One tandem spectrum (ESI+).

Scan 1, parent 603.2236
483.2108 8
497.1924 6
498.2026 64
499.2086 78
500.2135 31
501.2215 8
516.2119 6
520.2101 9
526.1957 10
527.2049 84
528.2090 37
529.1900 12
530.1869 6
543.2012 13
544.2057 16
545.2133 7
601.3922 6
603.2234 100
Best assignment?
Formula only (level 4): C27H30F3N8O3P, [M+H]+. Retention time: 431 s.
Fragment ions: 530.1869 C24H27F2N7O3P+ loss of C3H4FN; 603.2234 C27H31F3N8O3P+ (precursor)

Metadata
Species: Sarcophyton glaucum
Instrument: maXis
Extract: dichloromethane-methanol (1:1)
Material: soft coral crude extract
Setting: Turtle Cove
Latitude and longitude as deposited: 7.08 N, 134.26 E
Strain: S. glaucum clade D
Method: C18 reverse phase, ESI positive, maXis
Title: Sarcophyton coral samples from Palau
Accession: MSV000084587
